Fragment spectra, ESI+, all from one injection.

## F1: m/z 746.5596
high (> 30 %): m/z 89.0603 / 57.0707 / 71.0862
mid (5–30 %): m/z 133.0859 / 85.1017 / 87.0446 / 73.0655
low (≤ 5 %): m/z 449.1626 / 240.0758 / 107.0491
C37H80NO13+; most likely C37H76O13 as [M+NH4]+. No structure assigned. Class: Organooxygen compounds. Confidence 0.96. Observed at 20.2 min.
Peaks:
  57.0707 C4H9+
  71.0862 C5H11+
  73.0655 C4H9O+
  85.1017 C6H13+
  87.0446 C4H7O2+
  89.0603 C4H9O2+
  133.0859 C6H13O3+
Candidates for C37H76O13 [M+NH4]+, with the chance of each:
  CCCCCCCCCCCCCOCCOCCOCCOCCOCCOCCOCCOCCOCCOCCOCCOCCO 30%
  CC(C)CCCCCCCCCCOCCOCCOCCOCCOCCOCCOCCOCCOCCOCCOCCOCCO 6%
  not listed 64%

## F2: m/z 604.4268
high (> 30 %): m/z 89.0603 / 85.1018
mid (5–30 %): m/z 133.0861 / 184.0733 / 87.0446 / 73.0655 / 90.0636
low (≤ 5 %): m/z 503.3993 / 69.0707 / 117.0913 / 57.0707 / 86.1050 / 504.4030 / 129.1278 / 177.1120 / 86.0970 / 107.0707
C28H62NO12+; most likely C28H58O12 as [M+NH4]+. No structure assigned. Confidence 0.96. Observed at 13.7 min.
Peaks:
  69.0707 C5H9+
  73.0655 C4H9O+
  85.1018 C6H13+
  87.0446 C4H7O2+
  89.0603 C4H9O2+
  133.0861 C6H13O3+
Candidates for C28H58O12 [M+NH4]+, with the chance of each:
  CCCCCCOCCOCCOCCOCCOCCOCCOCCOCCOCCOCCOCCO 49%
  CCC(C)CCOCCOCCOCCOCCOCCOCCOCCOCCOCCOCCOCCO (in silico) 4%
  not listed 47%

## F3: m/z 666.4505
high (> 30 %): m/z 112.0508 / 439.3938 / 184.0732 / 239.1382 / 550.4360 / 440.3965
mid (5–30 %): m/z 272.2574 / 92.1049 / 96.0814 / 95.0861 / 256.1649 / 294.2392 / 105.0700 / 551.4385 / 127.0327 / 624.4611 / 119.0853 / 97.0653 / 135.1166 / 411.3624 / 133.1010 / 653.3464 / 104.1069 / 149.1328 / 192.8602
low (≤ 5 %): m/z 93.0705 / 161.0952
Precursor ion composition C37H65NO7P+; no structure assigned. Observed at 15.2 min.
Peaks:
  93.0705 C7H9+
  95.0861 C7H11+
  96.0814 C6H10N+
  97.0653 C6H9O+
  104.1069 C5H14NO+
  105.0700 C8H9+
  119.0853 C9H11+
  133.1010 C10H13+
  135.1166 C10H15+
  149.1328 C11H17+
  184.0732 C5H15NO4P+
  411.3624 C29H47O+
  439.3938 C31H51O+

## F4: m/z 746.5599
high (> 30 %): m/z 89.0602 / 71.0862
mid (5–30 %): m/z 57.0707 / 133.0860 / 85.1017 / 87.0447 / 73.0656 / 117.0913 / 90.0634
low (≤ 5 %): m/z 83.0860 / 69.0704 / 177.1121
C37H80NO13+; most likely C37H76O13 as [M+NH4]+. No structure assigned. Class: Organooxygen compounds. Confidence 0.98. Observed at 20.5 min.
Peaks:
  57.0707 C4H9+
  71.0862 C5H11+
  73.0656 C4H9O+
  85.1017 C6H13+
  87.0447 C4H7O2+
  89.0602 C4H9O2+
  117.0913 C6H13O2+
  133.0860 C6H13O3+
Candidates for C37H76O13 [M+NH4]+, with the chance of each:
  CCCCCCCCCCCCCOCCOCCOCCOCCOCCOCCOCCOCCOCCOCCOCCOCCO 30%
  CC(C)CCCCCCCCCCOCCOCCOCCOCCOCCOCCOCCOCCOCCOCCOCCOCCO 6%
  not listed 64%

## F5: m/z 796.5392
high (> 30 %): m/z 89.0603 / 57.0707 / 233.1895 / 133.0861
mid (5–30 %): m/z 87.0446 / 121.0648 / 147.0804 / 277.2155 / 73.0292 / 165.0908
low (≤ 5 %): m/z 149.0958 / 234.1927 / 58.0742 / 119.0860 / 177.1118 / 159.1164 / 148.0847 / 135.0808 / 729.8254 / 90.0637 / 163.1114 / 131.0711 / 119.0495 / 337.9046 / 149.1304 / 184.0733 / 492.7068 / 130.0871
C40H78NO14+; most likely C40H74O14 as [M+NH4]+. No structure assigned. Class: Benzene and substituted derivatives. Confidence 0.95. Observed at 17.5 min.
Peaks:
  57.0707 C4H9+
  73.0292 C3H5O2+
  87.0446 C4H7O2+
  89.0603 C4H9O2+
  121.0648 C8H9O+
  133.0861 C6H13O3+
  147.0804 C10H11O+
  149.0958 C10H13O+
  165.0908 C10H13O2+
Candidates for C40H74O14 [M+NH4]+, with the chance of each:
  Triton X-100.13, CC(C)(C)CC(C)(C)c1ccc(OCCOCCOCCOCCOCCOCCOCCOCCOCCOCCOCCOCCOCCO)cc1 48%
  CCCCCCCCc1ccc(OCCOCCOCCOCCOCCOCCOCCOCCOCCOCCOCCOCCOCCO)cc1 15%
  not listed 37%

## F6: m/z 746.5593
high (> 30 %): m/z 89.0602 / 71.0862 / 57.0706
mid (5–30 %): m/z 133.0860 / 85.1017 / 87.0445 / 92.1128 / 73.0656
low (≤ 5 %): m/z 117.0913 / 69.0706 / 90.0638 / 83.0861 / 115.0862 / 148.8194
C37H80NO13+; most likely C37H76O13 as [M+NH4]+. No structure assigned. Class: Organooxygen compounds. Confidence 0.96. Observed at 20.3 min.
Peaks:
  57.0706 C4H9+
  71.0862 C5H11+
  73.0656 C4H9O+
  85.1017 C6H13+
  87.0445 C4H7O2+
  89.0602 C4H9O2+
  133.0860 C6H13O3+
Candidates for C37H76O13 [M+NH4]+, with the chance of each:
  CCCCCCCCCCCCCOCCOCCOCCOCCOCCOCCOCCOCCOCCOCCOCCOCCO 30%
  CC(C)CCCCCCCCCCOCCOCCOCCOCCOCCOCCOCCOCCOCCOCCOCCOCCO 6%
  not listed 64%

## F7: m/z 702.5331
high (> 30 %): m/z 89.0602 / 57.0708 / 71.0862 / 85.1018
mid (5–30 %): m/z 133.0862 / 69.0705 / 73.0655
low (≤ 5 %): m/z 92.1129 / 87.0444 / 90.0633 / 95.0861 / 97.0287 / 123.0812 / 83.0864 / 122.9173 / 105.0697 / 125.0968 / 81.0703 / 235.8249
C35H76NO12+; most likely C35H72O12 as [M+NH4]+. No structure assigned. Confidence 0.93. Observed at 20.0 min.
Peaks:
  57.0708 C4H9+
  69.0705 C5H9+
  71.0862 C5H11+
  73.0655 C4H9O+
  85.1018 C6H13+
  87.0444 C4H7O2+
  89.0602 C4H9O2+
  133.0862 C6H13O3+
Candidates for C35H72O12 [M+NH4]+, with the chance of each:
  CCCCCCCCCCCCCOCCOCCOCCOCCOCCOCCOCCOCCOCCOCCOCCO 30%
  CC(C)CCCCCCCCCCOCCOCCOCCOCCOCCOCCOCCOCCOCCOCCOCCO 8%
  not listed 62%

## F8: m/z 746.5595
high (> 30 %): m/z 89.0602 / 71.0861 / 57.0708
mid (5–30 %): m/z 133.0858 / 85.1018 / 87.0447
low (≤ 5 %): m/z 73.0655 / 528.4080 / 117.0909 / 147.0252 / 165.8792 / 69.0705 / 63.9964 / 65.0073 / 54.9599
C37H80NO13+; most likely C37H76O13 as [M+NH4]+. No structure assigned. Class: Organooxygen compounds. Confidence 0.96. Observed at 20.1 min.
Peaks:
  57.0708 C4H9+
  71.0861 C5H11+
  73.0655 C4H9O+
  85.1018 C6H13+
  87.0447 C4H7O2+
  89.0602 C4H9O2+
  133.0858 C6H13O3+
Candidates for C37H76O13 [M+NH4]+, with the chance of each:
  CCCCCCCCCCCCCOCCOCCOCCOCCOCCOCCOCCOCCOCCOCCOCCOCCO 30%
  CC(C)CCCCCCCCCCOCCOCCOCCOCCOCCOCCOCCOCCOCCOCCOCCOCCO 6%
  not listed 64%

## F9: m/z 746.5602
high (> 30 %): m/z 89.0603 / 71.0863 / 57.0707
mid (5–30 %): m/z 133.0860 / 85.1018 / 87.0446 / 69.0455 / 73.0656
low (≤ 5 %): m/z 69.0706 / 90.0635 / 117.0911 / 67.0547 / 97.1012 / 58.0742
C37H80NO13+; most likely C37H76O13 as [M+NH4]+. No structure assigned. Class: Organooxygen compounds. Confidence 0.96. Observed at 19.5 min.
Peaks:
  57.0707 C4H9+
  71.0863 C5H11+
  73.0656 C4H9O+
  85.1018 C6H13+
  87.0446 C4H7O2+
  89.0603 C4H9O2+
  133.0860 C6H13O3+
Candidates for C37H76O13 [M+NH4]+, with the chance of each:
  CCCCCCCCCCCCCOCCOCCOCCOCCOCCOCCOCCOCCOCCOCCOCCOCCO 30%
  CC(C)CCCCCCCCCCOCCOCCOCCOCCOCCOCCOCCOCCOCCOCCOCCOCCO 6%
  not listed 64%

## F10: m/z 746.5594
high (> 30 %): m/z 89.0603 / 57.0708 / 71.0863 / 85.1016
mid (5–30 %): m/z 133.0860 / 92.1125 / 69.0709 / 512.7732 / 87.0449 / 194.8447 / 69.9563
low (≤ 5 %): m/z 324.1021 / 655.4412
C37H80NO13+; most likely C37H76O13 as [M+NH4]+. No structure assigned. Class: Organooxygen compounds. Confidence 0.94. Observed at 20.0 min.
Peaks:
  57.0708 C4H9+
  69.0709 C5H9+
  71.0863 C5H11+
  85.1016 C6H13+
  87.0449 C4H7O2+
  89.0603 C4H9O2+
  133.0860 C6H13O3+
Candidates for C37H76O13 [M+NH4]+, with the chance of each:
  CCCCCCCCCCCCCOCCOCCOCCOCCOCCOCCOCCOCCOCCOCCOCCOCCO 30%
  CC(C)CCCCCCCCCCOCCOCCOCCOCCOCCOCCOCCOCCOCCOCCOCCOCCO 6%
  not listed 64%

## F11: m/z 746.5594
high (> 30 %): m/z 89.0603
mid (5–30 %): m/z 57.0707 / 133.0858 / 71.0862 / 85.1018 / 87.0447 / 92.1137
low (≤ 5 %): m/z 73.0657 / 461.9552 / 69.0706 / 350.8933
C37H80NO13+; most likely C37H76O13 as [M+NH4]+. No structure assigned. Class: Organooxygen compounds. Confidence 0.96. Observed at 20.1 min.
Peaks:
  57.0707 C4H9+
  71.0862 C5H11+
  73.0657 C4H9O+
  85.1018 C6H13+
  87.0447 C4H7O2+
  89.0603 C4H9O2+
  133.0858 C6H13O3+
Candidates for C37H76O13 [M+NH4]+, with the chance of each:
  CCCCCCCCCCCCCOCCOCCOCCOCCOCCOCCOCCOCCOCCOCCOCCOCCO 30%
  CC(C)CCCCCCCCCCOCCOCCOCCOCCOCCOCCOCCOCCOCCOCCOCCOCCO 6%
  not listed 64%

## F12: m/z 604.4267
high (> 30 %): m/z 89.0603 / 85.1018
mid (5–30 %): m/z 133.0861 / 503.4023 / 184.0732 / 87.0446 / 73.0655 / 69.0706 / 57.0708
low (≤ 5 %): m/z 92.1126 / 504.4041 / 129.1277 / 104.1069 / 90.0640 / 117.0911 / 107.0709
C28H62NO12+; most likely C28H58O12 as [M+NH4]+. No structure assigned. Class: Organooxygen compounds. Confidence 0.95. Observed at 13.8 min.
Peaks:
  57.0708 C4H9+
  69.0706 C5H9+
  73.0655 C4H9O+
  85.1018 C6H13+
  87.0446 C4H7O2+
  89.0603 C4H9O2+
  133.0861 C6H13O3+
Candidates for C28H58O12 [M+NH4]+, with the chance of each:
  CCCCCCOCCOCCOCCOCCOCCOCCOCCOCCOCCOCCOCCO 49%
  CCC(C)CCOCCOCCOCCOCCOCCOCCOCCOCCOCCOCCOCCO (in silico) 4%
  not listed 47%

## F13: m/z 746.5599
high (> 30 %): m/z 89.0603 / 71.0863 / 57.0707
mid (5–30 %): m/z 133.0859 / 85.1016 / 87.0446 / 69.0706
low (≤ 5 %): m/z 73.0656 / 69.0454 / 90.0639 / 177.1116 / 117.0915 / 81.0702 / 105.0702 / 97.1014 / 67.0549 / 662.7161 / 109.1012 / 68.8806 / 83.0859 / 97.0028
C37H80NO13+; most likely C37H76O13 as [M+NH4]+. No structure assigned. Confidence 0.97. Observed at 19.6 min.
Peaks:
  57.0707 C4H9+
  69.0706 C5H9+
  71.0863 C5H11+
  73.0656 C4H9O+
  85.1016 C6H13+
  87.0446 C4H7O2+
  89.0603 C4H9O2+
  133.0859 C6H13O3+
Candidates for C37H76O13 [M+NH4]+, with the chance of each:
  CCCCCCCCCCCCCOCCOCCOCCOCCOCCOCCOCCOCCOCCOCCOCCOCCO 30%
  CC(C)CCCCCCCCCCOCCOCCOCCOCCOCCOCCOCCOCCOCCOCCOCCOCCO 6%
  not listed 64%

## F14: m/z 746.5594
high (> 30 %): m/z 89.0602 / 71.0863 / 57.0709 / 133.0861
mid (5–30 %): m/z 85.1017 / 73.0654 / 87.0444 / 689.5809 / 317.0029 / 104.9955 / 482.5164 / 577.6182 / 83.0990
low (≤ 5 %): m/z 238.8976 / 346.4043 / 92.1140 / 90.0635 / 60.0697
C37H80NO13+; most likely C37H76O13 as [M+NH4]+. No structure assigned. Confidence 0.94. Observed at 19.9 min.
Peaks:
  57.0709 C4H9+
  71.0863 C5H11+
  73.0654 C4H9O+
  85.1017 C6H13+
  87.0444 C4H7O2+
  89.0602 C4H9O2+
  133.0861 C6H13O3+
Candidates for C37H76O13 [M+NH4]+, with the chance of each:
  CCCCCCCCCCCCCOCCOCCOCCOCCOCCOCCOCCOCCOCCOCCOCCOCCO 30%
  CC(C)CCCCCCCCCCOCCOCCOCCOCCOCCOCCOCCOCCOCCOCCOCCOCCO 6%
  not listed 64%

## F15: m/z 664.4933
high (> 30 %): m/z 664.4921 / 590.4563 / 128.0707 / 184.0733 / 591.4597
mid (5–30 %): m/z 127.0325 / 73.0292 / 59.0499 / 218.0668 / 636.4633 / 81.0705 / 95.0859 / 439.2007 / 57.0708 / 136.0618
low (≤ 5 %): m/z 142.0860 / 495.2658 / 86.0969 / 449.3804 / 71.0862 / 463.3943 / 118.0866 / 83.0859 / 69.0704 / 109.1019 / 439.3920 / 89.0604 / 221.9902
Lipid: PC 27:0 (C35H70NO8P, [M+H]+). Only the total of carbons and double bonds is known. Observed at 17.2 min.
Peaks:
  57.0708 C4H9+
  59.0499 C3H7O+
  69.0704 C5H9+
  71.0862 C5H11+
  73.0292 C3H5O2+
  81.0705 C6H9+
  83.0859 C6H11+
  86.0969 C5H12N+
  95.0859 C7H11+
  109.1019 C8H13+
  118.0866 C5H12NO2+
  128.0707 C6H10NO2+
  136.0618 C4H10NO4+
  142.0860 C7H12NO2+
  184.0733 C5H15NO4P+
  463.3943 C26H56O4P+
  590.4563 C32H65NO6P+ loss of C3H6O2
  636.4633 C33H67NO8P+ loss of C2H4
  664.4921 C35H71NO8P+ precursor

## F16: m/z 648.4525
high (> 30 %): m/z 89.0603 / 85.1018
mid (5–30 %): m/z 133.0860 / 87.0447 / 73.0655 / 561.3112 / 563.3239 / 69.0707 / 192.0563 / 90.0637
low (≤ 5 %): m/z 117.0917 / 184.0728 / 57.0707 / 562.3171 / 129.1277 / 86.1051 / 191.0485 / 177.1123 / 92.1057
C30H66NO13+; most likely C30H62O13 as [M+NH4]+. No structure assigned. Class: Organooxygen compounds. Confidence 0.94. Observed at 13.7 min.
Peaks:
  57.0707 C4H9+
  69.0707 C5H9+
  73.0655 C4H9O+
  85.1018 C6H13+
  87.0447 C4H7O2+
  89.0603 C4H9O2+
  117.0917 C6H13O2+
  133.0860 C6H13O3+
Candidates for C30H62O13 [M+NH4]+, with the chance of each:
  CCCCCCOCCOCCOCCOCCOCCOCCOCCOCCOCCOCCOCCOCCO 34%
  not listed 66%

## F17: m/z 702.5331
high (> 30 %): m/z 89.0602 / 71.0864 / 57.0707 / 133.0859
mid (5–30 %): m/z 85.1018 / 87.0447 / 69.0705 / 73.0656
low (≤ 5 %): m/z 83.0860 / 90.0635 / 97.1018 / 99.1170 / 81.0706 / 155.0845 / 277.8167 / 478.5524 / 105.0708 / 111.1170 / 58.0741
C35H76NO12+; most likely C35H72O12 as [M+NH4]+. No structure assigned. Class: Organooxygen compounds. Confidence 0.95. Observed at 20.0 min.
Peaks:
  57.0707 C4H9+
  69.0705 C5H9+
  71.0864 C5H11+
  73.0656 C4H9O+
  85.1018 C6H13+
  87.0447 C4H7O2+
  89.0602 C4H9O2+
  133.0859 C6H13O3+
Candidates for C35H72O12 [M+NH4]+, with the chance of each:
  CCCCCCCCCCCCCOCCOCCOCCOCCOCCOCCOCCOCCOCCOCCOCCO 30%
  CC(C)CCCCCCCCCCOCCOCCOCCOCCOCCOCCOCCOCCOCCOCCOCCO 8%
  not listed 62%

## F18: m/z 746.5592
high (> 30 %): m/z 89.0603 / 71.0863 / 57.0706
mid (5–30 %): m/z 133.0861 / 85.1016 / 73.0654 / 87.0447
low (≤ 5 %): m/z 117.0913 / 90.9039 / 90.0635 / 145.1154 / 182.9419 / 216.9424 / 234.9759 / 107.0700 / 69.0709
C37H80NO13+; most likely C37H76O13 as [M+NH4]+. No structure assigned. Class: Organooxygen compounds. Confidence 0.96. Observed at 19.9 min.
Peaks:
  57.0706 C4H9+
  71.0863 C5H11+
  73.0654 C4H9O+
  85.1016 C6H13+
  87.0447 C4H7O2+
  89.0603 C4H9O2+
  117.0913 C6H13O2+
  133.0861 C6H13O3+
Candidates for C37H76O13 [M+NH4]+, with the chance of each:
  CCCCCCCCCCCCCOCCOCCOCCOCCOCCOCCOCCOCCOCCOCCOCCOCCO 30%
  CC(C)CCCCCCCCCCOCCOCCOCCOCCOCCOCCOCCOCCOCCOCCOCCOCCO 6%
  not listed 64%

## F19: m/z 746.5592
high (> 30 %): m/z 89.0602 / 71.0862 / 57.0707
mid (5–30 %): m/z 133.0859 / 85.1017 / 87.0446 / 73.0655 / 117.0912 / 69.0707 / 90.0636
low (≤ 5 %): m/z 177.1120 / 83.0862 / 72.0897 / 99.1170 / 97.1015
C37H80NO13+; most likely C37H76O13 as [M+NH4]+. No structure assigned. Class: Organooxygen compounds. Confidence 0.98. Observed at 20.4 min.
Peaks:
  57.0707 C4H9+
  69.0707 C5H9+
  71.0862 C5H11+
  73.0655 C4H9O+
  85.1017 C6H13+
  87.0446 C4H7O2+
  89.0602 C4H9O2+
  117.0912 C6H13O2+
  133.0859 C6H13O3+
  177.1120 C8H17O4+
Candidates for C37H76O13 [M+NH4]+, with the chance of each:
  CCCCCCCCCCCCCOCCOCCOCCOCCOCCOCCOCCOCCOCCOCCOCCOCCO 30%
  CC(C)CCCCCCCCCCOCCOCCOCCOCCOCCOCCOCCOCCOCCOCCOCCOCCO 6%
  not listed 64%

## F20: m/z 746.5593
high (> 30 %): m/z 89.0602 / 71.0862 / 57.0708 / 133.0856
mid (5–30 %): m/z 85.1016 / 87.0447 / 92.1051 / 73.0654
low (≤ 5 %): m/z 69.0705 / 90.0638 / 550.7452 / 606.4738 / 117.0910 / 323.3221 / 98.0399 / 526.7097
C37H80NO13+; most likely C37H76O13 as [M+NH4]+. No structure assigned. Class: Organooxygen compounds. Confidence 0.96. Observed at 20.3 min.
Peaks:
  57.0708 C4H9+
  69.0705 C5H9+
  71.0862 C5H11+
  73.0654 C4H9O+
  85.1016 C6H13+
  87.0447 C4H7O2+
  89.0602 C4H9O2+
  133.0856 C6H13O3+
Candidates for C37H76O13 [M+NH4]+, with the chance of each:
  CCCCCCCCCCCCCOCCOCCOCCOCCOCCOCCOCCOCCOCCOCCOCCOCCO 30%
  CC(C)CCCCCCCCCCOCCOCCOCCOCCOCCOCCOCCOCCOCCOCCOCCOCCO 6%
  not listed 64%

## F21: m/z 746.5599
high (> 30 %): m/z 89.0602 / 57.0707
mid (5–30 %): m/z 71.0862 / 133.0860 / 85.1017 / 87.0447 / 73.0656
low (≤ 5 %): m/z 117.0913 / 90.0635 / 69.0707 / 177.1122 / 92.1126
C37H80NO13+; most likely C37H76O13 as [M+NH4]+. No structure assigned. Confidence 0.98. Observed at 20.5 min.
Peaks:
  57.0707 C4H9+
  69.0707 C5H9+
  71.0862 C5H11+
  73.0656 C4H9O+
  85.1017 C6H13+
  87.0447 C4H7O2+
  89.0602 C4H9O2+
  117.0913 C6H13O2+
  133.0860 C6H13O3+
Candidates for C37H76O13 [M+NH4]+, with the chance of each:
  CCCCCCCCCCCCCOCCOCCOCCOCCOCCOCCOCCOCCOCCOCCOCCOCCO 30%
  CC(C)CCCCCCCCCCOCCOCCOCCOCCOCCOCCOCCOCCOCCOCCOCCOCCO 6%
  not listed 64%

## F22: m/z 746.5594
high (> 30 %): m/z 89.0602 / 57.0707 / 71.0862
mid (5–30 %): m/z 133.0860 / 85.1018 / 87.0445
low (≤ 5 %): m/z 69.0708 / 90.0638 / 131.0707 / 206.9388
C37H80NO13+; most likely C37H76O13 as [M+NH4]+. No structure assigned. Class: Organooxygen compounds. Confidence 0.96. Observed at 19.9 min.
Peaks:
  57.0707 C4H9+
  69.0708 C5H9+
  71.0862 C5H11+
  85.1018 C6H13+
  87.0445 C4H7O2+
  89.0602 C4H9O2+
  133.0860 C6H13O3+
Candidates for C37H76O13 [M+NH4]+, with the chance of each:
  CCCCCCCCCCCCCOCCOCCOCCOCCOCCOCCOCCOCCOCCOCCOCCOCCO 30%
  CC(C)CCCCCCCCCCOCCOCCOCCOCCOCCOCCOCCOCCOCCOCCOCCOCCO 6%
  not listed 64%

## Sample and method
Organism: Theonella swinhoei
Acquired on: Q Exactive
Preparation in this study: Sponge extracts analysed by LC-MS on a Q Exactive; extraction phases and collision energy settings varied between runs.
Material: sponge tissue
Dataset: Theonella swinhoei (white chemotype)
